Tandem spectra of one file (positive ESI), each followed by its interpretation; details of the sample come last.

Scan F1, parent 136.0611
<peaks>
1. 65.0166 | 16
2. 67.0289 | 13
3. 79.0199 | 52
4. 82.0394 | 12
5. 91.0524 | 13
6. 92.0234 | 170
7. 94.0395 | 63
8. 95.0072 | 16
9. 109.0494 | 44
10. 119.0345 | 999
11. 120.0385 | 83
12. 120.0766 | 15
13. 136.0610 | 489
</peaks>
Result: Adenine, C5H5N5, [M+H]+, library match (level 2). SMILES Nc1nc[nH]c2ncnc1-2. Belongs to Imidazopyrimidines. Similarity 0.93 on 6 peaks. tR 0.2 min.
Fragment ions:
  136.0610 C5H6N5+ precursor
  119.0345 C5H3N4+ (NH3 lost)
  109.0494 C4H5N4+ (HCN lost)
  94.0395 C4H4N3+ (CH2N2 lost)
  92.0234 C4H2N3+ (CH4N2 lost)
  82.0394 C3H4N3+ (C2H2N2 lost)
  67.0289 C3H3N2+ (C2H3N3 lost)

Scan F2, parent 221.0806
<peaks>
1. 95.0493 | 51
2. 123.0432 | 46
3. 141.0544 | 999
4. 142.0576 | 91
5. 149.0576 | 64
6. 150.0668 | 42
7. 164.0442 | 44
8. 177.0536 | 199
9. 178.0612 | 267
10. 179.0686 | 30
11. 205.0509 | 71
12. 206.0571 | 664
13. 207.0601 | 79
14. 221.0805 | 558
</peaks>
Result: The ion is C12H13O4+. Likely class: Benzopyrans. Confidence 1.00. tR 1.4 min.
Fragment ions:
  221.0805 C12H13O4+ precursor
  177.0536 C10H9O3+ (C2H4O lost)
  141.0544 C7H9O3+ (C5H4O lost)
  95.0493 C6H7O+

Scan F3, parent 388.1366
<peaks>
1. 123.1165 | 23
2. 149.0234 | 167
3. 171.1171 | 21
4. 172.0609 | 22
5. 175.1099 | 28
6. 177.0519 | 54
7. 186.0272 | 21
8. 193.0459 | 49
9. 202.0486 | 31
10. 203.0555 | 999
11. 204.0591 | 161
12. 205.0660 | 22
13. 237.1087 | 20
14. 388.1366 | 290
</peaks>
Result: The ion is C18H23NNaO7+. Another ion of the same compound would help confirm this. Confidence 0.92. tR 2.6 min.
Fragment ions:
  388.1366 C18H23NNaO7+ precursor
  203.0555 C8H11O6+
  193.0459 C8H10NaO4+
  177.0519 C8H10NaO3+
  149.0234 C8H5O3+

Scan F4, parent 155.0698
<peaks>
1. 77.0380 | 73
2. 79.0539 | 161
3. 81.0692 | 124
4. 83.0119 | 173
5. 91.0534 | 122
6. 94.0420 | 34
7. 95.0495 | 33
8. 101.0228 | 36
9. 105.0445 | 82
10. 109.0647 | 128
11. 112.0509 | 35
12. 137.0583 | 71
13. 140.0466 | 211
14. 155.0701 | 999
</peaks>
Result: Likely formula C8H10O3 ([M+H]+, ion C8H11O3+). Confidence 0.84. tR 2.5 min.
Chance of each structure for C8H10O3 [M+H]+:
  Terrein, CCCC1CC(=O)C(=O)C1=O: 0.06
  Marilactone, CCc1cc(O)c(C)c(=O)o1: 0.04
  not listed: 0.90
Fragment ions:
  155.0701 C8H11O3+ precursor
  137.0583 C8H9O2+ (H2O lost)
  109.0647 C7H9O+ (CH2O2 lost)
  101.0228 C4H5O3+ (C4H6 lost)
  95.0495 C6H7O+ (C2H4O2 lost)
  91.0534 C7H7+ (CH2O2 + H2O lost)
  83.0119 C4H3O2+ (C4H8O lost)
  81.0692 C6H9+ (C2H2O3 lost)
  79.0539 C6H7+ (C2H4O3 lost)
  77.0380 C6H5+ (C2H6O3 lost)

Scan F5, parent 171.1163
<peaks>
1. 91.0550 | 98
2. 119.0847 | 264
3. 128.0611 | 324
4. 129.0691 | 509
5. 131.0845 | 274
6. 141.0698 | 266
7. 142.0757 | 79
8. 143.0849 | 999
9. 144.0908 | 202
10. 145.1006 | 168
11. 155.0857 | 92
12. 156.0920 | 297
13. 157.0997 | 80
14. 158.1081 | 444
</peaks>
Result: The ion is C13H15+. Confidence 1.00. tR 2.8 min.
Fragment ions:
  157.0997 C12H13+ (CH2 lost)
  155.0857 C12H11+ (CH4 lost)
  145.1006 C11H13+ (C2H2 lost)
  143.0849 C11H11+ (C2H4 lost)
  141.0698 C11H9+ (C2H6 lost)
  131.0845 C10H11+ (C3H4 lost)
  129.0691 C10H9+ (C3H6 lost)
  119.0847 C9H11+ (C4H4 lost)
  91.0550 C7H7+ (C6H8 lost)

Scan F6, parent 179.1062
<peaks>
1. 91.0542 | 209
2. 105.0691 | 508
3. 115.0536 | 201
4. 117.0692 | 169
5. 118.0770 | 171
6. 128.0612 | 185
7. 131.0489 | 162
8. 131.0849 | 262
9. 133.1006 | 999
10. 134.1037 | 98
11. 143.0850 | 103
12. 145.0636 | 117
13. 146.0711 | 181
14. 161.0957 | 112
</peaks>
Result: The ion is C11H15O2+. Confidence 1.00. tR 2.8 min.
Fragment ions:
  161.0957 C11H13O+ (H2O lost)
  145.0636 C10H9O+ (CH6O lost)
  143.0850 C11H11+ (2 H2O lost)
  133.1006 C10H13+ (CH2O2 lost)
  131.0849 C10H11+ (CH4O2 lost)
  131.0489 C9H7O+ (C2H8O lost)
  117.0692 C9H9+ (C2H6O2 lost)
  115.0536 C9H7+ (C2H8O2 lost)
  105.0691 C8H9+ (C3H6O2 lost)
  91.0542 C7H7+ (C4H8O2 lost)

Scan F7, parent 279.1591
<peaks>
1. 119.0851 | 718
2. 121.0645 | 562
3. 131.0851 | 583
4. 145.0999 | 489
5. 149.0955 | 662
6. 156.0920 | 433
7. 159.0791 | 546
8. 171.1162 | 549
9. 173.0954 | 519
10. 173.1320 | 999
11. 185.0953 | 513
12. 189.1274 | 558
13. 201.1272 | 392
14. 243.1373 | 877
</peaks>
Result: Likely formula C16H22O4 ([M+H]+, ion C16H23O4+). Confidence 0.87. tR 2.8 min.
Fragment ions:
  243.1373 C16H19O2+ (2 H2O lost)
  201.1272 C14H17O+ (C2H6O3 lost)
  189.1274 C13H17O+ (C3H6O3 lost)
  185.0953 C13H13O+ (C3H10O3 lost)
  173.0954 C12H13O+
  171.1162 C13H15+
  159.0791 C11H11O+
  149.0955 C10H13O+
  145.0999 C11H13+
  131.0851 C10H11+
  121.0645 C8H9O+
  119.0851 C9H11+

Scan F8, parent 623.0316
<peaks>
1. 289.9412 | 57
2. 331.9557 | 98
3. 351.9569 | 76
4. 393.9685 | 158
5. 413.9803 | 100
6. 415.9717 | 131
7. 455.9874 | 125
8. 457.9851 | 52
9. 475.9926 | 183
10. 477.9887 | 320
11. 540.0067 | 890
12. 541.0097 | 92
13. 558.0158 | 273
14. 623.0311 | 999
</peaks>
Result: Unknown. tR 0.7 min.

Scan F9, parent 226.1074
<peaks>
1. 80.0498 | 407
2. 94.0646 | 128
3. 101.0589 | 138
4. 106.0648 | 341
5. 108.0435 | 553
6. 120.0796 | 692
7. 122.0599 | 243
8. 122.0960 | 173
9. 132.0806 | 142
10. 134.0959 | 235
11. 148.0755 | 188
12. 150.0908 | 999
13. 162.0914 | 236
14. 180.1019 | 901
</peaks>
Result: Likely formula C11H15NO4 ([M+H]+, ion C11H16NO4+). Confidence 0.99. tR 2.6 min.
Fragment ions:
  180.1019 C10H14NO2+ (CH2O2 lost)
  162.0914 C10H12NO+ (CH2O2 + H2O lost)
  150.0908 C9H12NO+ (C2H4O3 lost)
  148.0755 C9H10NO+ (C2H6O3 lost)
  134.0959 C9H12N+ (C2H4O4 lost)
  132.0806 C9H10N+ (C2H6O4 lost)
  122.0960 C8H12N+
  122.0599 C7H8NO+
  120.0796 C8H10N+
  108.0435 C6H6NO+
  106.0648 C7H8N+
  101.0589 C5H9O2+
  94.0646 C6H8N+
  80.0498 C5H6N+

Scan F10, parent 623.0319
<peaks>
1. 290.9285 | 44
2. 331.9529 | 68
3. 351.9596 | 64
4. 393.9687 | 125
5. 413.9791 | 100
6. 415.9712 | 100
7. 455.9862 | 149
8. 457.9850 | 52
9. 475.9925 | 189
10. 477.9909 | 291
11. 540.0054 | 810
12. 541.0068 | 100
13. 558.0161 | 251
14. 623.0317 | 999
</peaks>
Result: Unknown. tR 2.0 min.

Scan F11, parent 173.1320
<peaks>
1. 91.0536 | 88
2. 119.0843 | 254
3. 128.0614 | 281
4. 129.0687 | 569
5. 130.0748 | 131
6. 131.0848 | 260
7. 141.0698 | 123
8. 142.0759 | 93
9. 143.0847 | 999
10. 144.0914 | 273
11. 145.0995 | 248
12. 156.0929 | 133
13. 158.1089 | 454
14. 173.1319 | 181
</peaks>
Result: The ion is C13H17+. Confidence 0.91. May be an in-source fragment of F7. tR 2.8 min.
Fragment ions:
  145.0995 C11H13+ (C2H4 lost)
  143.0847 C11H11+ (C2H6 lost)
  131.0848 C10H11+ (C3H6 lost)
  129.0687 C10H9+ (C3H8 lost)
  119.0843 C9H11+ (C4H6 lost)
  91.0536 C7H7+ (C6H10 lost)

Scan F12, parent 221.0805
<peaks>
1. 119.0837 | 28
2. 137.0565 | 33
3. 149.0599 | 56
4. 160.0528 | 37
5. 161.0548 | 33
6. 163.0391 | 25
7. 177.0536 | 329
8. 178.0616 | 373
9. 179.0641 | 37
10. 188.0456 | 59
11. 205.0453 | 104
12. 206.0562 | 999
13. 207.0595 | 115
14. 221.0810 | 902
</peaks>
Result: The ion is C12H13O4+. Likely class: Benzopyrans. Confidence 1.00. tR 2.1 min.
Fragment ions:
  221.0810 C12H13O4+ precursor
  177.0536 C10H9O3+ (C2H4O lost)
  149.0599 C9H9O2+ (C3H4O2 lost)

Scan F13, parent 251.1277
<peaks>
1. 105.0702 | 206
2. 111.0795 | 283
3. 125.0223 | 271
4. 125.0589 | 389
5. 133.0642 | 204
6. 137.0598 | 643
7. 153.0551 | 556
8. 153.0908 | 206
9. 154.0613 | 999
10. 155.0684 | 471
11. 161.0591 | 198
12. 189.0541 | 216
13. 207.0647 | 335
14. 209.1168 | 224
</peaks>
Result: The ion is C14H19O4+. Confidence 0.99. tR 2.8 min.
Fragment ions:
  209.1168 C12H17O3+ (C2H2O lost)
  207.0647 C11H11O4+ (C3H8 lost)
  189.0541 C11H9O3+ (C3H10O lost)
  161.0591 C10H9O2+ (C4H10O2 lost)
  153.0908 C9H13O2+ (C5H6O2 lost)
  153.0551 C8H9O3+ (C6H10O lost)
  137.0598 C8H9O2+
  133.0642 C9H9O+
  125.0589 C7H9O2+
  125.0223 C6H5O3+
  111.0795 C7H11O+
  105.0702 C8H9+

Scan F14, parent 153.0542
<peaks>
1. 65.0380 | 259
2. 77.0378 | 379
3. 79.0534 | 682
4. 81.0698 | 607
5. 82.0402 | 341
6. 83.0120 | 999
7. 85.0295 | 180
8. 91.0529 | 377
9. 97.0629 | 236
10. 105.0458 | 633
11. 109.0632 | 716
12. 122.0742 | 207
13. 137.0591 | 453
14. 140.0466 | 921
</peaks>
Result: The ion is C8H9O3+. Confidence 1.00. tR 2.5 min.
Fragment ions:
  109.0632 C7H9O+ (CO2 lost)
  91.0529 C7H7+ (CH2O3 lost)
  85.0295 C4H5O2+ (C4H4O lost)
  83.0120 C4H3O2+ (C4H6O lost)
  81.0698 C6H9+ (C2O3 lost)
  79.0534 C6H7+ (C2H2O3 lost)
  77.0378 C6H5+ (C2H4O3 lost)
  65.0380 C5H5+ (C3H4O3 lost)

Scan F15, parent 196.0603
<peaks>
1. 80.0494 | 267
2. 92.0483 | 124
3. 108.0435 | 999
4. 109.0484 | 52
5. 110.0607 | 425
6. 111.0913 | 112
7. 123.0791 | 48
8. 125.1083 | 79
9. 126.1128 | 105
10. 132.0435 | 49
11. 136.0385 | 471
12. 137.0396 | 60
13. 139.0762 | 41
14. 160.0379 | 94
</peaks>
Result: Likely formula C9H9NO4 ([M+H]+, ion C9H10NO4+). Confidence 0.99. tR 1.5 min.
Fragment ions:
  160.0379 C9H6NO2+ (2 H2O lost)
  136.0385 C7H6NO2+ (C2H4O2 lost)
  132.0435 C8H6NO+ (CH2O2 + H2O lost)
  110.0607 C6H8NO+ (C3H2O3 lost)
  108.0435 C6H6NO+ (C3H4O3 lost)
  92.0483 C6H6N+
  80.0494 C5H6N+

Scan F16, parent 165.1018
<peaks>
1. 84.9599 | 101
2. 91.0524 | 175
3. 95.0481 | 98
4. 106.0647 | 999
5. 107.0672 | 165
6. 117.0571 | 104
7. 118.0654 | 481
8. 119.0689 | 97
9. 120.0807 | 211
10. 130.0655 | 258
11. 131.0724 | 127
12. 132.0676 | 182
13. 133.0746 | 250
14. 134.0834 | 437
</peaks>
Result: The ion is C9H13N2O+. Confidence 1.00. tR 0.2 min.
Fragment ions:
  133.0746 C8H9N2+ (CH4O lost)
  130.0655 C9H8N+ (H2O + NH3 lost)
  120.0807 C8H10N+ (CH3NO lost)
  118.0654 C8H8N+ (CH5NO lost)
  106.0647 C7H8N+ (C2H5NO lost)
  95.0481 C6H7O+ (C3H6N2 lost)

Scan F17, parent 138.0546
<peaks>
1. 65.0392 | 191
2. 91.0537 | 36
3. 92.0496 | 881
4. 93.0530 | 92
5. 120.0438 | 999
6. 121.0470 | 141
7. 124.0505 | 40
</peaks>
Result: 2-Aminobenzoic acid, C7H7NO2, [M+H]+, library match (level 2). SMILES Nc1ccccc1C(=O)O. Compound class: Benzenoids > Benzene and substituted derivatives. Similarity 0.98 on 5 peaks. tR 2.0 min.
Fragment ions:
  120.0438 C7H6NO+ (H2O lost)
  92.0496 C6H6N+ (CH2O2 lost)
  65.0392 C5H5+ (C2H3NO2 lost)

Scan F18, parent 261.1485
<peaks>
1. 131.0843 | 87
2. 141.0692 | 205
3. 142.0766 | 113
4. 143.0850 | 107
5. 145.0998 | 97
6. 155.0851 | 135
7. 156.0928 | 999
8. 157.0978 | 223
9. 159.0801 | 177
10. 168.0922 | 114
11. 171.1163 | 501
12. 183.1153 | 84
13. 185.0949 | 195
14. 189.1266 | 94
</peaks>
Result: The ion is C16H21O3+. Confidence 1.00. tR 2.7 min.
Fragment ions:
  189.1266 C13H17O+ (C3H4O2 lost)
  185.0949 C13H13O+ (C3H8O2 lost)
  183.1153 C14H15+ (C2H6O3 lost)
  171.1163 C13H15+ (C3H6O3 lost)
  159.0801 C11H11O+
  155.0851 C12H11+
  145.0998 C11H13+
  143.0850 C11H11+
  141.0692 C11H9+
  131.0843 C10H11+

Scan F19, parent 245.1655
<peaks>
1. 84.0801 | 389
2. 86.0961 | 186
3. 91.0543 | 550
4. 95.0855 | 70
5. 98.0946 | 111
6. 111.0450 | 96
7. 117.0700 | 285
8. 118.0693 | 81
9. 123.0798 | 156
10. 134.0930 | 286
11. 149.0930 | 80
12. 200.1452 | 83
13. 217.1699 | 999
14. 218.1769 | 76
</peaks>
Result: Likely formula C15H20N2O ([M+H]+, ion C15H21N2O+). Likely class: Carboxylic acids and derivatives. Confidence 0.94. tR 2.3 min.
Chance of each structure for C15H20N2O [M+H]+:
  Verruculotoxin, OC1=NC(Cc2ccccc2)CN2CCCCC12: 0.35
  not listed: 0.65
Fragment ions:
  217.1699 C14H21N2+ (CO lost)
  117.0700 C9H9+
  95.0855 C7H11+
  91.0543 C7H7+
  86.0961 C5H12N+
  84.0801 C5H10N+

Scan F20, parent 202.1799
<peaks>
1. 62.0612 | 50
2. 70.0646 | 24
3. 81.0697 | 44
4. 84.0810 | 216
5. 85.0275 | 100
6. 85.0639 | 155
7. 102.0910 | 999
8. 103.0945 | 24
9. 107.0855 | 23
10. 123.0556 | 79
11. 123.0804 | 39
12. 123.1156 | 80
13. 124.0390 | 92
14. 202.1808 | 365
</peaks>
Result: Formula C11H23NO2, ion [M+H]+. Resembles 4-Hydroxy-1-(2-hydroxyethyl)-2,2,6,6-tetramethylpiperidine (CC1(C)CC(O)CC(C)(C)N1CCO) but not peak for peak; possibly an isomer. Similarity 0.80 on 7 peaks. tR 0.2 min.
Fragment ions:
  202.1808 C11H24NO2+ precursor
  123.1156 C9H15+ (C2H9NO2 lost)
  102.0910 C5H12NO+
  85.0639 C5H9O+
  84.0810 C5H10N+
  81.0697 C6H9+

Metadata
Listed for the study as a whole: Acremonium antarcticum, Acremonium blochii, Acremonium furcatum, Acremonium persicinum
Acquired on: impact HD
Preparation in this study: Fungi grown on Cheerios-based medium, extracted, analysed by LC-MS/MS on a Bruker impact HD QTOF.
Method: LC-MS/MS, Bruker impact HD
Medium: Cheerios-based medium
Data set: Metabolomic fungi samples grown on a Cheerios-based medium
Tags: Metabolomic, fungi, Microbes, Cheerios
